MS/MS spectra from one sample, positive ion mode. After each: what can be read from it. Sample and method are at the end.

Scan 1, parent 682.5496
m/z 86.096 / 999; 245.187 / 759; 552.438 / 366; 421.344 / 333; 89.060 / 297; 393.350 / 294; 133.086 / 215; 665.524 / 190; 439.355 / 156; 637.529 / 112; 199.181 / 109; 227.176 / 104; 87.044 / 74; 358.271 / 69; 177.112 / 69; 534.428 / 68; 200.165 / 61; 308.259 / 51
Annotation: Ion C37H72N5O6+, likely [M+NH4]+ of C37H68N4O6; structure open. Estimated probability 0.92. Eluted at 3.4 min. Energy setting: 35.
Annotated peaks: 86.096 C5H12N+; 87.044 C4H7O2+; 199.181 C11H23N2O+; 200.165 C11H22NO2+; 227.176 C12H23N2O2+; 245.187 C12H25N2O3+; 308.259 C19H34NO2+; 358.271 C18H36N3O4+; 421.344 C25H45N2O3+; 439.355 C25H47N2O4+; 534.428 C31H56N3O4+; 552.438 C31H58N3O5+; 637.529 C36H69N4O5+; 665.524 C37H69N4O6+

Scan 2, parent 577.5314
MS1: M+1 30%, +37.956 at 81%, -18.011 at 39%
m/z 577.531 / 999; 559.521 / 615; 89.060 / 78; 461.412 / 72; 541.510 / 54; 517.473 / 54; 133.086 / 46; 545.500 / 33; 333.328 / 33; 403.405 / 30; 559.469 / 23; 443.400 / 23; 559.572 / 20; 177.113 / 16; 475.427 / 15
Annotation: Ion formula probably C36H69N2O3+. Another ion of the same compound would help confirm this. Estimated probability 0.59. Eluted at 3.2 min. Energy setting: 35.
Annotated peaks: 333.328 C22H41N2+; 403.405 C27H51N2+; 461.412 C29H53N2O2+; 517.473 C33H61N2O2+; 541.510 C36H65N2O+; 559.521 C36H67N2O2+; 577.531 C36H69N2O3+ precursor

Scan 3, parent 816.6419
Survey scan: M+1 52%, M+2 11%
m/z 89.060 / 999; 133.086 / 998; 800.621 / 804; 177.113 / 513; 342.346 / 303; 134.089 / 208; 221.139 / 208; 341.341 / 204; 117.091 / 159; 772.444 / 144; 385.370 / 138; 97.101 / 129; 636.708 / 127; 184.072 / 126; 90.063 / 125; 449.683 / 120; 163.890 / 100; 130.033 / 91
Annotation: Ion C42H90NO13+, likely [M+NH4]+ of C42H86O13; structure open. Likely class: Organooxygen compounds. Estimated probability 0.97. Eluted at 3.6 min. Energy setting: 35.
Structure candidates for C42H86O13 [M+NH4]+, most likely first: CCCCCCCCCCCCCCCCCCOCCOCCOCCOCCOCCOCCOCCOCCOCCOCCOCCOCCO: 0.50; CCCCCCCCC(CCCCCCCC)COCCOCCOCCOCCOCCOCCOCCOCCOCCOCCOCCOCCO: 0.03; other: 0.47
Annotated peaks: 89.060 C4H9O2+; 97.101 C7H13+; 117.091 C6H13O2+; 177.113 C8H17O4+; 184.072 C9H12O4+•; 221.139 C10H21O5+; 341.341 C22H45O2+; 385.370 C27H47N+•

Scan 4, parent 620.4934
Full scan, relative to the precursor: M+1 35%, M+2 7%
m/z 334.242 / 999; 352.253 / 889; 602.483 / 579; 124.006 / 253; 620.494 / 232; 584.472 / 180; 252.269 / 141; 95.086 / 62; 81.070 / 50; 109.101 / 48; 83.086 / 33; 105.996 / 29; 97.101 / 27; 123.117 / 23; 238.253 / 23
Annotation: Ion formula C34H70NO6S+; adduct and structure open. Likely class: Fatty Acyls. Estimated probability 0.96. Eluted at 4.2 min. Energy setting: 35.
Annotated peaks: 81.070 C6H9+; 95.086 C7H11+; 109.101 C8H13+; 124.006 C2H6NO3S+; 252.269 C17H34N+; 334.242 C17H36NO3S+; 352.253 C17H38NO4S+; 584.472 C34H66NO4S+; 602.483 C34H68NO5S+; 620.494 C34H70NO6S+ precursor

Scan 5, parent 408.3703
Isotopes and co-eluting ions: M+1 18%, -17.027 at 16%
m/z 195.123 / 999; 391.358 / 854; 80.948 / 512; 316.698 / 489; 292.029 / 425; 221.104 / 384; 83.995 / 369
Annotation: Unassigned. Eluted at 3.7 min. Energy setting: 35.

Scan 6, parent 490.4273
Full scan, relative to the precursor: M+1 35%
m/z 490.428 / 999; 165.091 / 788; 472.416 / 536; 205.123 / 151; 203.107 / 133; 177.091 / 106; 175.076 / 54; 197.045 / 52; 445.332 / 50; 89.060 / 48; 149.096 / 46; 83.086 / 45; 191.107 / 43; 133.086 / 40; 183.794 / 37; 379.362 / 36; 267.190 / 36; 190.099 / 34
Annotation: C31H56NO3+ fits the precursor and fragments; [M+H]+ of C31H55NO3. Structure not assigned. Eluted at 3.4 min. Energy setting: 35.
Annotated peaks: 83.086 C6H11+; 149.096 C10H13O+; 165.091 C10H13O2+; 175.076 C11H11O2+; 177.091 C11H13O2+; 191.107 C12H15O2+; 203.107 C13H15O2+; 205.123 C13H17O2+; 472.416 C31H54NO2+; 490.428 C31H56NO3+ precursor

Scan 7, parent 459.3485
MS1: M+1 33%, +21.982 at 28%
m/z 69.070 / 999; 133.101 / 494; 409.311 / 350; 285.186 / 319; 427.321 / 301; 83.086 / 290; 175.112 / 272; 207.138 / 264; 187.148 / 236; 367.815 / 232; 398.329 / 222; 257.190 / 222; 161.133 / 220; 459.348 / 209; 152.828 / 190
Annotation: Ion formula probably C29H47O4+. Estimated probability 0.55. Eluted at 3.5 min. Energy setting: 35.
Structure candidates for C29H46O4 [M+H]+, most likely first: Tigogenin acetate, CC(=O)OC1CCC2(C)C(CCC3C2CCC2(C)C3CC3OC4(CCC(C)CO4)C(C)C32)C1: 0.29; CC1CCC2(OC1)OC1CC3C4CCC5CC6(CCC5(C)C4CCC3(C)C1C2C)OCCO6: 0.06; CC(=O)OC1CC2(C)C(CC3OC4(CCC(C)CO4)C(C)C32)C2CCC3CCCCC3(C)C12: 0.03; other: 0.62
Annotated peaks: 69.070 C5H9+; 83.086 C6H11+; 161.133 C12H17+; 175.112 C12H15O+; 187.148 C14H19+; 207.138 C13H19O2+; 257.190 C18H25O+; 285.186 C19H25O2+; 409.311 C28H41O2+; 427.321 C28H43O3+; 459.348 C29H47O4+ precursor

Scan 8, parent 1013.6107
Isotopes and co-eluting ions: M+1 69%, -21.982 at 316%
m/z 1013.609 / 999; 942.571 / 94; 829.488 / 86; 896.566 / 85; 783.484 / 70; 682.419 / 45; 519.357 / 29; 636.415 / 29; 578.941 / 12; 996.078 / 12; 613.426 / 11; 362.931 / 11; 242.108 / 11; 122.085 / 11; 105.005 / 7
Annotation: Unassigned. Eluted at 4.2 min. Energy setting: 35.

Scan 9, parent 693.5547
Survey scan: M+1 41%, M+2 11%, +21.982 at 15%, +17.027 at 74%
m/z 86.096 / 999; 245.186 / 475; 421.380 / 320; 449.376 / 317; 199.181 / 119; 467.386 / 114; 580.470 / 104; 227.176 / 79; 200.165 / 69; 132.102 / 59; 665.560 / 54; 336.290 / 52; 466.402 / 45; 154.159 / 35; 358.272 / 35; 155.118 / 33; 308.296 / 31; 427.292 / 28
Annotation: Ion C39H73N4O6+, likely [M+H]+ of C39H72N4O6; structure open. Likely class: Peptidomimetics. Estimated probability 0.93. Eluted at 4.3 min. Energy setting: 35.
Annotated peaks: 86.096 C5H12N+; 132.102 C6H14NO2+; 199.181 C11H23N2O+; 200.165 C11H22NO2+; 227.176 C12H23N2O2+; 245.186 C12H25N2O3+; 336.290 C21H38NO2+; 421.380 C26H49N2O2+; 449.376 C27H49N2O3+; 467.386 C27H51N2O4+; 580.470 C33H62N3O5+; 665.560 C38H73N4O5+

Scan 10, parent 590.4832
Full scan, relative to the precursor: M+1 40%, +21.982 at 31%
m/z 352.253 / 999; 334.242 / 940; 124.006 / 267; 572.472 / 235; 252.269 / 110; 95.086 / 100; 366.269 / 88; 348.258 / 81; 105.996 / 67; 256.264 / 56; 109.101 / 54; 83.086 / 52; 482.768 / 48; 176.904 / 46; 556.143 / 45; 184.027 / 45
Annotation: Ion C33H68NO5S+, likely [M+H]+ of C33H67NO5S; structure open. Estimated probability 0.97. Eluted at 4.8 min. Energy setting: 35.
Structure candidates for C33H67NO5S [M+H]+, most likely first: 2-(hexadecanoylamino)-3-hydroxyheptadecane-1-sulfonic acid, CCCCCCCCCCCCCCCC(=O)NC(CS(=O)(=O)O)C(O)CCCCCCCCCCCCCC: 0.13; CC(C)CCCCCCCCCCCCC(=O)NC(CS(=O)(=O)O)C(O)CCCCCCCCCCCC(C)C (in silico): 0.03; other: 0.84
Annotated peaks: 83.086 C6H11+; 95.086 C7H11+; 105.996 C2H4NO2S+; 109.101 C8H13+; 124.006 C2H6NO3S+; 184.027 C4H10NO5S+; 252.269 C17H34N+; 256.264 C16H34NO+; 334.242 C17H36NO3S+; 348.258 C18H38NO3S+; 352.253 C17H38NO4S+; 366.269 C18H40NO4S+; 572.472 C33H66NO4S+

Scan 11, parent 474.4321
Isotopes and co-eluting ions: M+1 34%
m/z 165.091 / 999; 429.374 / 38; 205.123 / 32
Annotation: Ion formula probably C31H56NO2+. Estimated probability 0.56. Eluted at 4.8 min. Energy setting: 35.
Annotated peaks: 165.091 C10H13O2+

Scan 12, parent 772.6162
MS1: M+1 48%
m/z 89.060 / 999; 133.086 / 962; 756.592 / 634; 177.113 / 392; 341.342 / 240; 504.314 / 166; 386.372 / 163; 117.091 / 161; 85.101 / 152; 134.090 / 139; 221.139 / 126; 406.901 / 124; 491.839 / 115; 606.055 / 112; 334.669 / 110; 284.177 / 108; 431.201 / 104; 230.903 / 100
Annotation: Ion C40H86NO12+, likely [M+NH4]+ of C40H82O12; structure open. Estimated probability 0.93. Eluted at 3.7 min. Energy setting: 35.
Structure candidates for C40H82O12 [M+NH4]+, most likely first: CCCCCCCCCCCCCCCCCCOCCOCCOCCOCCOCCOCCOCCOCCOCCOCCOCCO: 0.49; other: 0.51
Annotated peaks: 85.101 C6H13+; 89.060 C4H9O2+; 117.091 C6H13O2+; 177.113 C8H17O4+; 221.139 C10H21O5+; 284.177 C19H24O2+•; 341.342 C22H45O2+

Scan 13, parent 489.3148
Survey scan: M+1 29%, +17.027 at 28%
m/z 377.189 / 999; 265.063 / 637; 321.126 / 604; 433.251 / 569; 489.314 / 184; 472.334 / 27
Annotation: Ion C29H46O4P+, likely [M+H]+ of C29H45O4P; structure open. Estimated probability 0.95. Eluted at 4.0 min. Energy setting: 35.
Structure candidates for C29H45O4P [M+H]+, most likely first: bis(2,4-ditert-butylphenyl) methyl phosphate, COP(=O)(Oc1ccc(C(C)(C)C)cc1C(C)(C)C)Oc1ccc(C(C)(C)C)cc1C(C)(C)C: 0.30; Cc1cc(C(C)(C)C)c(OP(=O)(O)Oc2ccc(C(C)(C)C)cc2C(C)(C)C)c(C(C)(C)C)c1 (in silico): 0.08; other: 0.62
Annotated peaks: 265.063 C13H14O4P+; 321.126 C17H22O4P+; 377.189 C21H30O4P+; 433.251 C25H38O4P+; 489.314 C29H46O4P+ precursor

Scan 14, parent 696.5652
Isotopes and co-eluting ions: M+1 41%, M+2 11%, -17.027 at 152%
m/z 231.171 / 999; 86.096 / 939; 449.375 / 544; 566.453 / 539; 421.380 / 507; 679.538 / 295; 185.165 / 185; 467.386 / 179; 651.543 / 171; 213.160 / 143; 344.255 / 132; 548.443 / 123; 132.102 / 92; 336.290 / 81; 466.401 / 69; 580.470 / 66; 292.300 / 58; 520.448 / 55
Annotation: Ion C38H74N5O6+, likely [M+NH4]+ of C38H70N4O6; structure open. Estimated probability 0.90. Eluted at 4.1 min. Energy setting: 35.
Annotated peaks: 86.096 C5H12N+; 132.102 C6H14NO2+; 185.165 C10H21N2O+; 213.160 C11H21N2O2+; 231.171 C11H23N2O3+; 292.300 C20H38N+; 336.290 C21H38NO2+; 344.255 C17H34N3O4+; 421.380 C26H49N2O2+; 449.375 C27H49N2O3+; 466.401 C27H52N3O3+; 467.386 C27H51N2O4+; 520.448 C31H58N3O3+; 548.443 C32H58N3O4+; 566.453 C32H60N3O5+; 580.470 C33H62N3O5+; 651.543 C37H71N4O5+; 679.538 C38H71N4O6+

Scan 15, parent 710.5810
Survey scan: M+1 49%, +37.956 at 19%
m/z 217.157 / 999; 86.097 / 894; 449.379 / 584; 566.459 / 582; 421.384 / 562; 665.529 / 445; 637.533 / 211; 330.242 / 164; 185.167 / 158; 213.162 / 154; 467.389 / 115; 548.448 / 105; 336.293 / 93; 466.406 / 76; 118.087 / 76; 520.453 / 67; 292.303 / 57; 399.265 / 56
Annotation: Unknown. Eluted at 3.9 min. Energy setting: 35.

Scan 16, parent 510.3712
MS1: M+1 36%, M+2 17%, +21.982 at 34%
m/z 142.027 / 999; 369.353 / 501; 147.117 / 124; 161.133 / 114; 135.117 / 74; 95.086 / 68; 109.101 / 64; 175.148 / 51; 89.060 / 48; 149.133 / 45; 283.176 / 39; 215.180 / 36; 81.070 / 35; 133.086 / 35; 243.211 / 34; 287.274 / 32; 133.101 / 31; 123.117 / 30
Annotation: C29H52NO4P, [M+H]+, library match (level 2). SMILES CC(C)CCCC(C)C1CCC2C3CC=C4CC(OP(=O)(O)OCCN)CCC4(C)C3CCC12C. Eluted at 3.9 min. Energy setting: 35.
Annotated peaks: 81.070 C6H9+; 95.086 C7H11+; 109.101 C8H13+; 123.117 C9H15+; 135.117 C10H15+; 142.027 C2H9NO4P+; 147.117 C11H15+; 149.133 C11H17+; 161.133 C12H17+; 175.148 C13H19+; 215.180 C16H23+; 243.211 C18H27+; 287.274 C21H35+; 369.353 C27H45+ (*C1CCC2(C)C(=CCC3C2CCC2(C)C(C(C)CCCC(C)C)CCC32)C1)

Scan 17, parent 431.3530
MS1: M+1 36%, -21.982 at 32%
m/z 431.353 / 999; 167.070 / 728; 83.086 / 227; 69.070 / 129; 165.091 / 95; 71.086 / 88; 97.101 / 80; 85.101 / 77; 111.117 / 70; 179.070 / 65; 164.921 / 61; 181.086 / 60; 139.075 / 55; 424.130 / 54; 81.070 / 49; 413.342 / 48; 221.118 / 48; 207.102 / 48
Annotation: Ion formula C28H47O3+; adduct and structure open. Estimated probability 0.99. Eluted at 4.9 min. Energy setting: 35.
Annotated peaks: 69.070 C5H9+; 71.086 C5H11+; 81.070 C6H9+; 83.086 C6H11+; 85.101 C6H13+; 97.101 C7H13+; 111.117 C8H15+; 139.075 C8H11O2+; 165.091 C10H13O2+; 167.070 C9H11O3+; 179.070 C10H11O3+; 181.086 C10H13O3+; 207.102 C12H15O3+; 221.118 C13H17O3+; 413.342 C28H45O2+; 431.353 C28H47O3+ precursor

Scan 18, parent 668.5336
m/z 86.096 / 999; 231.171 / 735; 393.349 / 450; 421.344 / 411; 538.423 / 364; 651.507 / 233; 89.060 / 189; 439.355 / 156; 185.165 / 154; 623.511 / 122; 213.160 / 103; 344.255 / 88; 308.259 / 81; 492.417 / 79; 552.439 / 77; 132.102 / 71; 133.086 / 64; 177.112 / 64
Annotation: Ion C36H70N5O6+, likely [M+NH4]+ of C36H66N4O6; structure open. Estimated probability 0.97. Eluted at 3.3 min. Energy setting: 35.
Annotated peaks: 86.096 C5H12N+; 132.102 C6H14NO2+; 185.165 C10H21N2O+; 213.160 C11H21N2O2+; 231.171 C11H23N2O3+; 308.259 C19H34NO2+; 344.255 C17H34N3O4+; 393.349 C24H45N2O2+; 421.344 C25H45N2O3+; 439.355 C25H47N2O4+; 492.417 C29H54N3O3+; 538.423 C30H56N3O5+; 552.439 C31H58N3O5+; 623.511 C35H67N4O5+; 651.507 C36H67N4O6+

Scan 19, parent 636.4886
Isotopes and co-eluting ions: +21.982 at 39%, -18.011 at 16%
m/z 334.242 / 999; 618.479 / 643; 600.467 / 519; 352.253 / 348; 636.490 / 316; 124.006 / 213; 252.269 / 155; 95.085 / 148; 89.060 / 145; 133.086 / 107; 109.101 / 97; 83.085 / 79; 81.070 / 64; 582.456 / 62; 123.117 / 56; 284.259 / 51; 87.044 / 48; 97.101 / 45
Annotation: Ion formula probably C34H70NO7S+. Another ion of the same compound would help confirm this. Estimated probability 0.60. Eluted at 3.9 min. Energy setting: 35.
Annotated peaks: 81.070 C6H9+; 83.085 C6H11+; 87.044 C4H7O2+; 95.085 C7H11+; 97.101 C7H13+; 109.101 C8H13+; 123.117 C9H15+; 124.006 C2H6NO3S+; 252.269 C17H34N+; 284.259 C17H34NO2+; 334.242 C17H36NO3S+; 352.253 C17H38NO4S+; 582.456 C34H64NO4S+; 600.467 C34H66NO5S+; 618.479 C34H68NO6S+; 636.490 C34H70NO7S+ precursor

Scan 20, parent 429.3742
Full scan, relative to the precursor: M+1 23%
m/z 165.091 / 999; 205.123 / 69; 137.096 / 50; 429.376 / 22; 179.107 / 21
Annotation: Ion formula C29H49O2+; adduct and structure open. Likely class: Prenol lipids. Estimated probability 0.99. Eluted at 4.0 min. Energy setting: 35.
Annotated peaks: 137.096 C9H13O+; 165.091 C10H13O2+; 205.123 C13H17O2+; 429.376 C29H49O2+ precursor

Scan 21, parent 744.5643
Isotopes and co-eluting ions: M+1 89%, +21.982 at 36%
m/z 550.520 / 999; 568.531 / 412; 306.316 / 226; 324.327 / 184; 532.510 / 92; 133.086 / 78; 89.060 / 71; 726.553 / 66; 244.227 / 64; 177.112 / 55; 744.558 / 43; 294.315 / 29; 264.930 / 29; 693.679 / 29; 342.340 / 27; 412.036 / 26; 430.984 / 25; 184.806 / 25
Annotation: Ion C41H78NO10+, likely [M+H]+ of C41H77NO10; structure open. Likely class: Sphingolipids. Estimated probability 0.90. Eluted at 5.0 min. Energy setting: 35.
Structure candidates for C41H77NO10 [M+H]+, most likely first: CCCCCCCCCCCCC(O)C(=O)NC(COC1OC(C(=O)O)C(O)C(O)C1O)C(O)CCCCCCCCCC1CC1CCCCCC: 0.50; other: 0.50
Annotated peaks: 244.227 C14H30NO2+; 306.316 C21H40N+; 324.327 C21H42NO+; 532.510 C35H66NO2+; 550.520 C35H68NO3+; 568.531 C35H70NO4+; 726.553 C41H76NO9+; 744.558 C41H78NO10+ precursor

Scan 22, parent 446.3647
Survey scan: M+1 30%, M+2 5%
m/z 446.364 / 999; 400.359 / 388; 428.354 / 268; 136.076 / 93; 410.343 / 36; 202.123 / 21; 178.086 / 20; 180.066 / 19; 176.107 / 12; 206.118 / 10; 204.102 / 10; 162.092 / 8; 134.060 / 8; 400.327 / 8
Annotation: The ion is best explained as C28H48NO3+. Eluted at 3.6 min. Energy setting: 35.
Annotated peaks: 136.076 C8H10NO+; 178.086 C10H12NO2+; 180.066 C9H10NO3+; 202.123 C13H16NO+; 400.359 C27H46NO+; 410.343 C28H44NO+; 428.354 C28H46NO2+; 446.364 C28H48NO3+ precursor

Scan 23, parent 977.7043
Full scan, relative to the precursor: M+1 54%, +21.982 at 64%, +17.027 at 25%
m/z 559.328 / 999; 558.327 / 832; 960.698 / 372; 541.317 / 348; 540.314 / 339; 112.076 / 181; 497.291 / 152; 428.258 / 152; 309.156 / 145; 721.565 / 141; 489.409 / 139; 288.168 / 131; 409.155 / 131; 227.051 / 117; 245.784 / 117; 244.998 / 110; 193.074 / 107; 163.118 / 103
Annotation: Not annotated. Eluted at 4.2 min. Energy setting: 35.

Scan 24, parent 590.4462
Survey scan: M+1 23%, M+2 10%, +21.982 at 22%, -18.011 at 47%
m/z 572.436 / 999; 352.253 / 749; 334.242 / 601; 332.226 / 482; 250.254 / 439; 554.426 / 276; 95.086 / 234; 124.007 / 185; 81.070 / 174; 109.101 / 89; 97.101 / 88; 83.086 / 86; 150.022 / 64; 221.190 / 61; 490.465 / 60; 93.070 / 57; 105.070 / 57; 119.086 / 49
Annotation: Ion C32H64NO6S+, likely [M+H]+ of C32H63NO6S; structure open. Estimated probability 0.95. Eluted at 3.6 min. Energy setting: 35.
Structure candidates for C32H63NO6S [M+H]+, most likely first: CC(C)CCCCCCCCCCCC(O)C(CS(=O)(=O)O)NC(=O)C(=O)CCCCCCCCCCC(C)C: 0.19; CCCCCC=CCCCCCCC(O)C(=O)NC(CS(=O)(=O)O)C(O)CCCCCCCCCCCCCC: 0.09; other: 0.72
Annotated peaks: 81.070 C6H9+; 83.086 C6H11+; 93.070 C7H9+; 95.086 C7H11+; 97.101 C7H13+; 105.070 C8H9+; 109.101 C8H13+; 119.086 C9H11+; 124.007 C2H6NO3S+; 150.022 C4H8NO3S+; 221.190 C15H25O+; 250.254 C17H32N+; 332.226 C17H34NO3S+; 334.242 C17H36NO3S+; 352.253 C17H38NO4S+; 554.426 C32H60NO4S+; 572.436 C32H62NO5S+

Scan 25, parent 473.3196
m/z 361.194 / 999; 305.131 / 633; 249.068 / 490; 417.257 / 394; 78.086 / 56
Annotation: Ion C29H46O3P+, likely [M+H]+ of C29H45O3P; structure open. Estimated probability 0.92. Eluted at 4.0 min. Energy setting: 35.
Structure candidates for C29H45O3P [M+H]+, most likely first: CC(C)(C)c1ccc(OP(C)(=O)Oc2ccc(C(C)(C)C)cc2C(C)(C)C)c(C(C)(C)C)c1: 0.25; bis(2,4-ditert-butylphenyl) methyl phosphite, COP(Oc1ccc(C(C)(C)C)cc1C(C)(C)C)Oc1ccc(C(C)(C)C)cc1C(C)(C)C: 0.14; Cc1cc(C(C)(C)C)c(OP(O)Oc2ccc(C(C)(C)C)cc2C(C)(C)C)c(C(C)(C)C)c1: 0.11; other: 0.50
Annotated peaks: 249.068 C13H14O3P+; 305.131 C17H22O3P+; 361.194 C21H30O3P+; 417.257 C25H38O3P+

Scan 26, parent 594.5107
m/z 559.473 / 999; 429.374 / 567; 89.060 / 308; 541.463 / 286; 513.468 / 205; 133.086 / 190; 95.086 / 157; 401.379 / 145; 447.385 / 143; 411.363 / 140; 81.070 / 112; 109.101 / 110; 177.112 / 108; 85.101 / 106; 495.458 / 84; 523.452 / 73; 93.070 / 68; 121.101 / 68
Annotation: Ion C36H68NO5+, likely [M+NH4]+ of C36H64O5; structure open. Estimated probability 0.90. Eluted at 4.4 min. Energy setting: 35.
Annotated peaks: 81.070 C6H9+; 85.101 C6H13+; 93.070 C7H9+; 95.086 C7H11+; 109.101 C8H13+; 121.101 C9H13+; 401.379 C28H49O+; 495.458 C35H59O+; 513.468 C35H61O2+; 523.452 C36H59O2+; 541.463 C36H61O3+; 559.473 C36H63O4+

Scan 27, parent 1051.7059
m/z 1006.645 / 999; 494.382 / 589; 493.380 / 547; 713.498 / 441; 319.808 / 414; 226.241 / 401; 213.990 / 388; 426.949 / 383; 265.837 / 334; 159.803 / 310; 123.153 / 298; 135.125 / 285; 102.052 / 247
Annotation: Not annotated. Eluted at 4.5 min. Energy setting: 35.

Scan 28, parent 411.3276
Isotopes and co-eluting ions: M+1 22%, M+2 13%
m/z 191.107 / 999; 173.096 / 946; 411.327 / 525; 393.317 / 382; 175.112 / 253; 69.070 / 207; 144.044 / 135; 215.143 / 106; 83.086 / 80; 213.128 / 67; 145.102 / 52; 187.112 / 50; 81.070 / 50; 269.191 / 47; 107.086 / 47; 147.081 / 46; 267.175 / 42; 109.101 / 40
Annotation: Ion formula C28H43O2+; adduct and structure open. Estimated probability 1.00. Eluted at 3.3 min. Energy setting: 35.
Annotated peaks: 69.070 C5H9+; 81.070 C6H9+; 83.086 C6H11+; 107.086 C8H11+; 109.101 C8H13+; 145.102 C11H13+; 147.081 C10H11O+; 173.096 C12H13O+; 175.112 C12H15O+; 187.112 C13H15O+; 191.107 C12H15O2+; 213.128 C15H17O+; 215.143 C15H19O+; 267.175 C19H23O+; 269.191 C19H25O+; 393.317 C28H41O+; 411.327 C28H43O2+ precursor

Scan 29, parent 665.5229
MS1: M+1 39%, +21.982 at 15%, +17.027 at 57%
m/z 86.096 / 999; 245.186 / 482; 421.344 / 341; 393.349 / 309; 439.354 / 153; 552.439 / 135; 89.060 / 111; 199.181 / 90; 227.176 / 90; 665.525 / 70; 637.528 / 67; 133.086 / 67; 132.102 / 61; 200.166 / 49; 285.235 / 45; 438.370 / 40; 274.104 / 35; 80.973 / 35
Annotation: Ion C37H69N4O6+, likely [M+H]+ of C37H68N4O6; structure open. Estimated probability 0.93. Eluted at 3.5 min. Energy setting: 35.
Annotated peaks: 86.096 C5H12N+; 132.102 C6H14NO2+; 199.181 C11H23N2O+; 200.166 C11H22NO2+; 227.176 C12H23N2O2+; 245.186 C12H25N2O3+; 421.344 C25H45N2O3+; 438.370 C25H48N3O3+; 439.354 C25H47N2O4+; 552.439 C31H58N3O5+; 637.528 C36H69N4O5+; 665.525 C37H69N4O6+ precursor

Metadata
Organism: Homo sapiens
Mass spectrometer: Obitrap ID-X Tribrid
Decomposition stage: Skeletonised
Time: 219 days post-mortem
Method: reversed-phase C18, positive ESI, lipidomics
Clinical group: deceased body donor
Material: tibial bone
Study: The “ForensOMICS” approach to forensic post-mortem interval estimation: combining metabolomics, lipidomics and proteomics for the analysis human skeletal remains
